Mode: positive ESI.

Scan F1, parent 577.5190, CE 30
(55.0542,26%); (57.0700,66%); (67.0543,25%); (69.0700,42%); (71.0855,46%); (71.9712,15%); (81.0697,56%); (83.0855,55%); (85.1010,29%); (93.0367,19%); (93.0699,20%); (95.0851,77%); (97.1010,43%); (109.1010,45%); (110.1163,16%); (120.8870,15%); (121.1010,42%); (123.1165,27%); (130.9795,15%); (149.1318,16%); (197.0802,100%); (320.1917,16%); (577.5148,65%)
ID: Composition C37H69O4+; not identified further. RT = 23.4 min.
Peak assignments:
  m/z 577.5148 C37H69O4+ precursor
  m/z 197.0802 C10H13O4+
  m/z 149.1318 C11H17+
  m/z 123.1165 C9H15+
  m/z 121.1010 C9H13+
  m/z 109.1010 C8H13+
  m/z 97.1010 C7H13+
  m/z 95.0851 C7H11+
  m/z 93.0699 C7H9+
  m/z 85.1010 C6H13+
  m/z 83.0855 C6H11+
  m/z 81.0697 C6H9+
  m/z 71.0855 C5H11+
  m/z 69.0700 C5H9+
  m/z 67.0543 C5H7+
  m/z 57.0700 C4H9+
  m/z 55.0542 C4H7+

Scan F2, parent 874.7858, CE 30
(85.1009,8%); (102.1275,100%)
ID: Composition C55H104NO6+; not identified further. RT = 23.5 min.
Peak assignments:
  m/z 85.1009 C6H13+

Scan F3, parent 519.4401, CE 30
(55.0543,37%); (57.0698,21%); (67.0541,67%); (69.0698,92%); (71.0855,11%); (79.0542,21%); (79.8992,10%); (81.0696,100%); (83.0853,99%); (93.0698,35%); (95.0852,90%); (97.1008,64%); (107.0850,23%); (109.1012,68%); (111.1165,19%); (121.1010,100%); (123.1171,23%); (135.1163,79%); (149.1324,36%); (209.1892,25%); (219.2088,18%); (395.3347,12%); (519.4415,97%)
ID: Composition C33H59O4+; not identified further. Possibly formed in the source. RT = 23.5 min.
Peak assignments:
  m/z 519.4415 C33H59O4+ precursor
  m/z 209.1892 C14H25O+
  m/z 149.1324 C11H17+
  m/z 135.1163 C10H15+
  m/z 123.1171 C9H15+
  m/z 121.1010 C9H13+
  m/z 111.1165 C8H15+
  m/z 109.1012 C8H13+
  m/z 107.0850 C8H11+
  m/z 97.1008 C7H13+
  m/z 95.0852 C7H11+
  m/z 93.0698 C7H9+
  m/z 83.0853 C6H11+
  m/z 81.0696 C6H9+
  m/z 79.0542 C6H7+
  m/z 71.0855 C5H11+
  m/z 69.0698 C5H9+
  m/z 67.0541 C5H7+
  m/z 57.0698 C4H9+
  m/z 55.0543 C4H7+

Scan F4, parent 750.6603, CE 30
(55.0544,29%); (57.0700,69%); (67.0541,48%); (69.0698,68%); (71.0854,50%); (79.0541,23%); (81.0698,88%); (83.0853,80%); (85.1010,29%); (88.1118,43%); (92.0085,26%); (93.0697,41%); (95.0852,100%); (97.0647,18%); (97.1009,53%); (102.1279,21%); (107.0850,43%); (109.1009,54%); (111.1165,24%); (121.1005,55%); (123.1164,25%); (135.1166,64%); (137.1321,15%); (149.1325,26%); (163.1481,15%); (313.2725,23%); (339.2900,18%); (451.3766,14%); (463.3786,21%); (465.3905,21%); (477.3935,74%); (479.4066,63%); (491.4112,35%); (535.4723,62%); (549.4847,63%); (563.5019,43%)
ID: Composition C46H88NO6+; not identified further. RT = 23.5 min.
Peak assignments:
  m/z 563.5019 C36H67O4+
  m/z 549.4847 C35H65O4+
  m/z 535.4723 C34H63O4+
  m/z 479.4066 C30H55O4+
  m/z 477.3935 C30H53O4+
  m/z 463.3786 C29H51O4+
  m/z 451.3766 C28H51O4+
  m/z 339.2900 C24H37N+•
  m/z 313.2725 C19H37O3+
  m/z 163.1481 C12H19+
  m/z 149.1325 C11H17+
  m/z 137.1321 C10H17+
  m/z 135.1166 C10H15+
  m/z 123.1164 C9H15+
  m/z 121.1005 C9H13+
  m/z 111.1165 C8H15+
  m/z 109.1009 C8H13+
  m/z 107.0850 C8H11+
  m/z 97.1009 C7H13+
  m/z 97.0647 C6H9O+
  m/z 95.0852 C7H11+
  m/z 93.0697 C7H9+
  m/z 85.1010 C6H13+
  m/z 83.0853 C6H11+
  m/z 81.0698 C6H9+
  m/z 79.0541 C6H7+
  m/z 71.0854 C5H11+
  m/z 69.0698 C5H9+
  m/z 67.0541 C5H7+
  m/z 57.0700 C4H9+
  m/z 55.0544 C4H7+

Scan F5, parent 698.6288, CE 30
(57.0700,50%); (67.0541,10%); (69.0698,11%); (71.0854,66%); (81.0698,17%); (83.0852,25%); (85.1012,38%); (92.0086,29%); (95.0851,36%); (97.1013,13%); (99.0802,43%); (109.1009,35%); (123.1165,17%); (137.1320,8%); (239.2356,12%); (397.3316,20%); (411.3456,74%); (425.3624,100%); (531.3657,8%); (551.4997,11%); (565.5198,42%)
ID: Composition C42H84NO6+; not identified further. Class: Glycerolipids. RT = 23.5 min.
Peak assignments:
  m/z 565.5198 C39H67NO+•
  m/z 425.3624 C26H49O4+
  m/z 411.3456 C25H47O4+
  m/z 239.2356 C16H31O+
  m/z 137.1320 C10H17+
  m/z 123.1165 C9H15+
  m/z 109.1009 C8H13+
  m/z 99.0802 C6H11O+
  m/z 97.1013 C7H13+
  m/z 95.0851 C7H11+
  m/z 85.1012 C6H13+
  m/z 83.0852 C6H11+
  m/z 81.0698 C6H9+
  m/z 71.0854 C5H11+
  m/z 69.0698 C5H9+
  m/z 67.0541 C5H7+
  m/z 57.0700 C4H9+

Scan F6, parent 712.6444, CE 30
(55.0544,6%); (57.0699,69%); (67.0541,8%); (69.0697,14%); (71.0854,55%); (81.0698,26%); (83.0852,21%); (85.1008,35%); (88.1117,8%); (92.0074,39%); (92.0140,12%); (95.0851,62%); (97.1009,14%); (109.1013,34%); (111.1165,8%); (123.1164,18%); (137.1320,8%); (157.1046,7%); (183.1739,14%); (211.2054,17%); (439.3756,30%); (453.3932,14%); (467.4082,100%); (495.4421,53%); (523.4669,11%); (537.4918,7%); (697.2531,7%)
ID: Lipid: TG 40:0 (C43H82O6, [M+NH4]+). Only the total of carbons and double bonds is known. RT = 23.5 min.
Peak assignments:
  m/z 467.4082 C29H55O4+
  m/z 453.3932 C28H53O4+
  m/z 439.3756 C27H51O4+
  m/z 211.2054 C14H27O+
  m/z 183.1739 C12H23O+
  m/z 137.1320 C10H17+
  m/z 123.1164 C9H15+
  m/z 111.1165 C8H15+
  m/z 109.1013 C8H13+
  m/z 97.1009 C7H13+
  m/z 95.0851 C7H11+
  m/z 88.1117 C5H14N+
  m/z 85.1008 C6H13+
  m/z 83.0852 C6H11+
  m/z 81.0698 C6H9+
  m/z 71.0854 C5H11+
  m/z 69.0697 C5H9+
  m/z 67.0541 C5H7+
  m/z 57.0699 C4H9+
  m/z 55.0544 C4H7+

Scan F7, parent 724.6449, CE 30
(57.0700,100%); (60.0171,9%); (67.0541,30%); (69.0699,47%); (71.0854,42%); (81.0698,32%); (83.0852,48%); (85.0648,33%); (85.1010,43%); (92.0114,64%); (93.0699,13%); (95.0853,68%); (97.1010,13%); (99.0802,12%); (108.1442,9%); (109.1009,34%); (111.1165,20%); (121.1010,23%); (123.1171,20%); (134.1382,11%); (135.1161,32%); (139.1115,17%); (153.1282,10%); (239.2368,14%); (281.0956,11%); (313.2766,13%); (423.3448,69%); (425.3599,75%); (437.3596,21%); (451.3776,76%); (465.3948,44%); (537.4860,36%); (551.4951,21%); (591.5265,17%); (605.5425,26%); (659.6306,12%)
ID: [M+NH4]+ of TG 41:1, C44H82O6 (rule-based lipid annotation). RT = 23.5 min.
Peak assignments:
  m/z 537.4860 C34H65O4+
  m/z 451.3776 C28H51O4+
  m/z 425.3599 C26H49O4+
  m/z 423.3448 C26H47O4+
  m/z 313.2766 C22H35N+•
  m/z 239.2368 C16H31O+
  m/z 139.1115 C9H15O+
  m/z 135.1161 C10H15+
  m/z 123.1171 C9H15+
  m/z 121.1010 C9H13+
  m/z 111.1165 C8H15+
  m/z 109.1009 C8H13+
  m/z 99.0802 C6H11O+
  m/z 97.1010 C7H13+
  m/z 95.0853 C7H11+
  m/z 93.0699 C7H9+
  m/z 85.1010 C6H13+
  m/z 85.0648 C5H9O+
  m/z 83.0852 C6H11+
  m/z 81.0698 C6H9+
  m/z 71.0854 C5H11+
  m/z 69.0699 C5H9+
  m/z 67.0541 C5H7+
  m/z 57.0700 C4H9+

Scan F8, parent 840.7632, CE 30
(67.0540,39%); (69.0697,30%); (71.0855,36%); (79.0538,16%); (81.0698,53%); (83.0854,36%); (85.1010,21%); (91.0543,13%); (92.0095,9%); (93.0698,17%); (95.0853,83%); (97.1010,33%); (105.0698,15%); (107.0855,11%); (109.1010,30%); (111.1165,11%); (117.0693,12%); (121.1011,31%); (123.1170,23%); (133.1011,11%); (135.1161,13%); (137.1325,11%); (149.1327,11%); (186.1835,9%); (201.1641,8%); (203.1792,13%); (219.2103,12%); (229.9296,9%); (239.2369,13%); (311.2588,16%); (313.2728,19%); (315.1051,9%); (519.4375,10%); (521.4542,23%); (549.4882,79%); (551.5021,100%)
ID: Tentative composition C51H102NO7+. RT = 23.5 min.
Peak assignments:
  m/z 551.5021 C35H67O4+
  m/z 313.2728 C19H37O3+
  m/z 239.2369 C16H31O+
  m/z 219.2103 C16H27+
  m/z 203.1792 C15H23+
  m/z 201.1641 C15H21+
  m/z 149.1327 C11H17+
  m/z 137.1325 C10H17+
  m/z 135.1161 C10H15+
  m/z 133.1011 C10H13+
  m/z 123.1170 C9H15+
  m/z 121.1011 C9H13+
  m/z 117.0693 C9H9+
  m/z 111.1165 C8H15+
  m/z 109.1010 C8H13+
  m/z 107.0855 C8H11+
  m/z 105.0698 C8H9+
  m/z 97.1010 C7H13+
  m/z 95.0853 C7H11+
  m/z 93.0698 C7H9+
  m/z 91.0543 C7H7+
  m/z 85.1010 C6H13+
  m/z 83.0854 C6H11+
  m/z 81.0698 C6H9+
  m/z 79.0538 C6H7+
  m/z 71.0855 C5H11+
  m/z 69.0697 C5H9+
  m/z 67.0540 C5H7+

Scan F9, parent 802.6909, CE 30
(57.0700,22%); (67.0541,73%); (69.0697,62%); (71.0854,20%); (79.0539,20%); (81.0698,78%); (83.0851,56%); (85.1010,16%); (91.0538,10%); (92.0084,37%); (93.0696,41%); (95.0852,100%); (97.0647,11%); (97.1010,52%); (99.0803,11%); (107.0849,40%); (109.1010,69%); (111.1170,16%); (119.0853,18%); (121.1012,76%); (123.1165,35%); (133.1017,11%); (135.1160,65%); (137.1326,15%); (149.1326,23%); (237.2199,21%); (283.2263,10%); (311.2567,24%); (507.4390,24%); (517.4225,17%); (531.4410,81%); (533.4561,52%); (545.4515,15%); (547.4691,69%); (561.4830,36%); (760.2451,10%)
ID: Lipid: TG 47:4 (C50H88O6, [M+NH4]+). RT = 23.5 min.
Peak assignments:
  m/z 547.4691 C35H63O4+
  m/z 533.4561 C34H61O4+
  m/z 531.4410 C34H59O4+
  m/z 517.4225 C33H57O4+
  m/z 507.4390 C32H59O4+
  m/z 311.2567 C19H35O3+
  m/z 283.2263 C17H31O3+
  m/z 237.2199 C16H29O+
  m/z 149.1326 C11H17+
  m/z 137.1326 C10H17+
  m/z 135.1160 C10H15+
  m/z 133.1017 C10H13+
  m/z 123.1165 C9H15+
  m/z 121.1012 C9H13+
  m/z 119.0853 C9H11+
  m/z 111.1170 C8H15+
  m/z 109.1010 C8H13+
  m/z 107.0849 C8H11+
  m/z 99.0803 C6H11O+
  m/z 97.1010 C7H13+
  m/z 97.0647 C6H9O+
  m/z 95.0852 C7H11+
  m/z 93.0696 C7H9+
  m/z 91.0538 C7H7+
  m/z 85.1010 C6H13+
  m/z 83.0851 C6H11+
  m/z 81.0698 C6H9+
  m/z 79.0539 C6H7+
  m/z 71.0854 C5H11+
  m/z 69.0697 C5H9+
  m/z 67.0541 C5H7+
  m/z 57.0700 C4H9+

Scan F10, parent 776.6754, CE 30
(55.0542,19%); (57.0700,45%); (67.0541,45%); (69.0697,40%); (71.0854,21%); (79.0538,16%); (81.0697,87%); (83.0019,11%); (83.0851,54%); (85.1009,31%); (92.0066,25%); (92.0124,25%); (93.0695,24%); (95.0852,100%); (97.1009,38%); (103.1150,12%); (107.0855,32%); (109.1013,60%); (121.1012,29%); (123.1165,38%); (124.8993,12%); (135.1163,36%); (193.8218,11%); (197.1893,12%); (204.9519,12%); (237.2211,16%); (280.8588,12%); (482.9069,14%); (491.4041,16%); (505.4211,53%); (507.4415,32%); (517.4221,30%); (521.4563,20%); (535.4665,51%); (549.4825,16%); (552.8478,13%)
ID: Composition C48H90NO6+; not identified further. Class: Glycerolipids. RT = 23.5 min.
Peak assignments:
  m/z 521.4563 C33H61O4+
  m/z 517.4221 C33H57O4+
  m/z 237.2211 C16H29O+
  m/z 197.1893 C13H25O+
  m/z 135.1163 C10H15+
  m/z 123.1165 C9H15+
  m/z 121.1012 C9H13+
  m/z 109.1013 C8H13+
  m/z 107.0855 C8H11+
  m/z 97.1009 C7H13+
  m/z 95.0852 C7H11+
  m/z 93.0695 C7H9+
  m/z 85.1009 C6H13+
  m/z 83.0851 C6H11+
  m/z 81.0697 C6H9+
  m/z 79.0538 C6H7+
  m/z 71.0854 C5H11+
  m/z 69.0697 C5H9+
  m/z 67.0541 C5H7+
  m/z 57.0700 C4H9+
  m/z 55.0542 C4H7+

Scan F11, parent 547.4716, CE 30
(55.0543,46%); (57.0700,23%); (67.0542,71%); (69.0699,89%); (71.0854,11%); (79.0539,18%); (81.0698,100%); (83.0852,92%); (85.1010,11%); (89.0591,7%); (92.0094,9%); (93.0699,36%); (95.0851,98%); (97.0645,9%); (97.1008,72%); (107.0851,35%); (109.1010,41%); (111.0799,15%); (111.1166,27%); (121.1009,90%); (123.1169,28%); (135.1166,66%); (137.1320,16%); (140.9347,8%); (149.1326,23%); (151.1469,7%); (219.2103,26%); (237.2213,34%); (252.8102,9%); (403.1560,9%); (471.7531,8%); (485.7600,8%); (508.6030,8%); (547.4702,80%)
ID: Composition C35H63O4+; not identified further. Class: Glycerolipids. Co-elutes with F9, which gives this ion as a fragment: possibly formed in the source. RT = 23.6 min.
Peak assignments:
  m/z 547.4702 C35H63O4+ precursor
  m/z 237.2213 C16H29O+
  m/z 219.2103 C16H27+
  m/z 151.1469 C11H19+
  m/z 149.1326 C11H17+
  m/z 137.1320 C10H17+
  m/z 135.1166 C10H15+
  m/z 123.1169 C9H15+
  m/z 121.1009 C9H13+
  m/z 111.1166 C8H15+
  m/z 111.0799 C7H11O+
  m/z 109.1010 C8H13+
  m/z 107.0851 C8H11+
  m/z 97.1008 C7H13+
  m/z 97.0645 C6H9O+
  m/z 95.0851 C7H11+
  m/z 93.0699 C7H9+
  m/z 85.1010 C6H13+
  m/z 83.0852 C6H11+
  m/z 81.0698 C6H9+
  m/z 79.0539 C6H7+
  m/z 71.0854 C5H11+
  m/z 69.0699 C5H9+
  m/z 67.0542 C5H7+
  m/z 57.0700 C4H9+
  m/z 55.0543 C4H7+

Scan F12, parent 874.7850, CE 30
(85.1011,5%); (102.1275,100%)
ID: Composition C55H104NO6+; not identified further. Class: Glycerolipids. RT = 23.6 min.
Peak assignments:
  m/z 85.1011 C6H13+

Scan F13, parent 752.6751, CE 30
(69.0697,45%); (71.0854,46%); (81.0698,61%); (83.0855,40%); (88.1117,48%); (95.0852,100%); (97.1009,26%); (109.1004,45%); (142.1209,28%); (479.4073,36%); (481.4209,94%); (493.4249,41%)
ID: Composition C46H90NO6+; not identified further. RT = 23.6 min.
Peak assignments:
  m/z 493.4249 C31H57O4+
  m/z 479.4073 C30H55O4+
  m/z 109.1004 C8H13+
  m/z 97.1009 C7H13+
  m/z 95.0852 C7H11+
  m/z 83.0855 C6H11+
  m/z 81.0698 C6H9+
  m/z 71.0854 C5H11+
  m/z 69.0697 C5H9+

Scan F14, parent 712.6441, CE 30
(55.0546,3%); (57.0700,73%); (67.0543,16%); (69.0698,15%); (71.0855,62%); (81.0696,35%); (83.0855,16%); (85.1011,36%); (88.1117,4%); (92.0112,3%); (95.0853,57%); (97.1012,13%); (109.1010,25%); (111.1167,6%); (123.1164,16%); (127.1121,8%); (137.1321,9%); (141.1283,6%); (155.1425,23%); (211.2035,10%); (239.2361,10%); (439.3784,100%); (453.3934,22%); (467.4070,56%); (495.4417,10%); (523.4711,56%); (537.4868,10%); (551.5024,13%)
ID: [M+NH4]+ of TG 40:0, C43H82O6 (rule-based lipid annotation). Only the total of carbons and double bonds is known. RT = 23.6 min.
Peak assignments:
  m/z 551.5024 C35H67O4+
  m/z 537.4868 C34H65O4+
  m/z 523.4711 C33H63O4+
  m/z 467.4070 C29H55O4+
  m/z 453.3934 C28H53O4+
  m/z 439.3784 C27H51O4+
  m/z 239.2361 C16H31O+
  m/z 155.1425 C10H19O+
  m/z 137.1321 C10H17+
  m/z 127.1121 C8H15O+
  m/z 123.1164 C9H15+
  m/z 111.1167 C8H15+
  m/z 109.1010 C8H13+
  m/z 97.1012 C7H13+
  m/z 95.0853 C7H11+
  m/z 88.1117 C5H14N+
  m/z 85.1011 C6H13+
  m/z 83.0855 C6H11+
  m/z 81.0696 C6H9+
  m/z 71.0855 C5H11+
  m/z 69.0698 C5H9+
  m/z 67.0543 C5H7+
  m/z 57.0700 C4H9+

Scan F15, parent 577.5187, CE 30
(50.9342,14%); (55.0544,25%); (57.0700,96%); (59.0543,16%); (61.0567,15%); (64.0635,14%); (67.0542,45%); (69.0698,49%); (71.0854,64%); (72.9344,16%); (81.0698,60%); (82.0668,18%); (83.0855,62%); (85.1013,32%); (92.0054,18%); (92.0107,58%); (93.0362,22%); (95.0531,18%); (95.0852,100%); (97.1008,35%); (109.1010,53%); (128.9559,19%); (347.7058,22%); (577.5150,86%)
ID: Composition C37H69O4+; not identified further. RT = 23.6 min.
Peak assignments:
  m/z 577.5150 C37H69O4+ precursor
  m/z 109.1010 C8H13+
  m/z 97.1008 C7H13+
  m/z 95.0852 C7H11+
  m/z 85.1013 C6H13+
  m/z 83.0855 C6H11+
  m/z 81.0698 C6H9+
  m/z 71.0854 C5H11+
  m/z 69.0698 C5H9+
  m/z 67.0542 C5H7+
  m/z 57.0700 C4H9+
  m/z 55.0544 C4H7+

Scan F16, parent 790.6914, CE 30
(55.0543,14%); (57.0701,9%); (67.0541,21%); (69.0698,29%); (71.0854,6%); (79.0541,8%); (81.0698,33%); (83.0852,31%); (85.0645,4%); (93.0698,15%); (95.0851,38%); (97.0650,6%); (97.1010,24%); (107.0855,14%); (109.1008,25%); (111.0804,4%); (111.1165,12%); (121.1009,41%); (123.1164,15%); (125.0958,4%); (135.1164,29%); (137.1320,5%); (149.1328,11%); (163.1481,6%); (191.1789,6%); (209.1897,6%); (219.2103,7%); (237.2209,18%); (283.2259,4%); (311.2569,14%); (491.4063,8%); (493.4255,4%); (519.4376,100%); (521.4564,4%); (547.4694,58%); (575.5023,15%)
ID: Lipid: TG 46:3 (C49H88O6, [M+NH4]+). RT = 23.6 min.
Peak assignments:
  m/z 575.5023 C37H67O4+
  m/z 547.4694 C35H63O4+
  m/z 519.4376 C33H59O4+
  m/z 493.4255 C31H57O4+
  m/z 311.2569 C19H35O3+
  m/z 237.2209 C16H29O+
  m/z 219.2103 C16H27+
  m/z 209.1897 C14H25O+
  m/z 191.1789 C14H23+
  m/z 163.1481 C12H19+
  m/z 149.1328 C11H17+
  m/z 137.1320 C10H17+
  m/z 135.1164 C10H15+
  m/z 123.1164 C9H15+
  m/z 121.1009 C9H13+
  m/z 111.1165 C8H15+
  m/z 111.0804 C7H11O+
  m/z 109.1008 C8H13+
  m/z 107.0855 C8H11+
  m/z 97.1010 C7H13+
  m/z 97.0650 C6H9O+
  m/z 95.0851 C7H11+
  m/z 93.0698 C7H9+
  m/z 83.0852 C6H11+
  m/z 81.0698 C6H9+
  m/z 79.0541 C6H7+
  m/z 71.0854 C5H11+
  m/z 69.0698 C5H9+
  m/z 67.0541 C5H7+
  m/z 57.0701 C4H9+
  m/z 55.0543 C4H7+

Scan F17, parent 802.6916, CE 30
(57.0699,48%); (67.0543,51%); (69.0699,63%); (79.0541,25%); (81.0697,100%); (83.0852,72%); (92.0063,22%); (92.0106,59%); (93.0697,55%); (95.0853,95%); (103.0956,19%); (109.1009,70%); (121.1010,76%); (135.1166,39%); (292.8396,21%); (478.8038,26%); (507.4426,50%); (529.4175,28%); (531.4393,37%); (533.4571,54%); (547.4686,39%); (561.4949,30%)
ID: Composition C50H92NO6+; not identified further. RT = 23.6 min.
Peak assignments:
  m/z 531.4393 C34H59O4+
  m/z 135.1166 C10H15+
  m/z 121.1010 C9H13+
  m/z 109.1009 C8H13+
  m/z 95.0853 C7H11+
  m/z 93.0697 C7H9+
  m/z 83.0852 C6H11+
  m/z 81.0697 C6H9+
  m/z 79.0541 C6H7+
  m/z 69.0699 C5H9+
  m/z 67.0543 C5H7+
  m/z 57.0699 C4H9+

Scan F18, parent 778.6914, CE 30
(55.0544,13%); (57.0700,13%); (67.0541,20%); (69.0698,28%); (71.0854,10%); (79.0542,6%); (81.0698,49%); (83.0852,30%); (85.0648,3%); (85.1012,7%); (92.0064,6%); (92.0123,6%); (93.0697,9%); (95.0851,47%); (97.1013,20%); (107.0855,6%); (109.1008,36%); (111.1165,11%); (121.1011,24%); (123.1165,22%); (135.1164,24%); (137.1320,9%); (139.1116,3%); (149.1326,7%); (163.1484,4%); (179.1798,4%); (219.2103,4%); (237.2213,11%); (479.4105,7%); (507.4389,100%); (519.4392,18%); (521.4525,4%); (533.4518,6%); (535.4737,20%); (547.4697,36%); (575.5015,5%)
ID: Lipid: TG 45:2 (C48H88O6, [M+NH4]+). Sum composition; the individual chains are not resolved. RT = 23.7 min.
Peak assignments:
  m/z 575.5015 C37H67O4+
  m/z 547.4697 C35H63O4+
  m/z 519.4392 C33H59O4+
  m/z 507.4389 C32H59O4+
  m/z 237.2213 C16H29O+
  m/z 179.1798 C13H23+
  m/z 163.1484 C12H19+
  m/z 149.1326 C11H17+
  m/z 137.1320 C10H17+
  m/z 135.1164 C10H15+
  m/z 123.1165 C9H15+
  m/z 121.1011 C9H13+
  m/z 111.1165 C8H15+
  m/z 109.1008 C8H13+
  m/z 107.0855 C8H11+
  m/z 97.1013 C7H13+
  m/z 95.0851 C7H11+
  m/z 93.0697 C7H9+
  m/z 85.1012 C6H13+
  m/z 83.0852 C6H11+
  m/z 81.0698 C6H9+
  m/z 79.0542 C6H7+
  m/z 71.0854 C5H11+
  m/z 69.0698 C5H9+
  m/z 67.0541 C5H7+
  m/z 57.0700 C4H9+
  m/z 55.0544 C4H7+

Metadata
Species: Mus musculus
MS platform: Thermo Q Exactive Orbitrap
Run details: dose: 100 uM; strain: 3T3-L1; time: 96 h; material: differentiated adipocytes (cultured cells); genotype: wild type; treatment: even-chain fatty acid mix (FA 16:0, FA 16:1(9Z))
Project: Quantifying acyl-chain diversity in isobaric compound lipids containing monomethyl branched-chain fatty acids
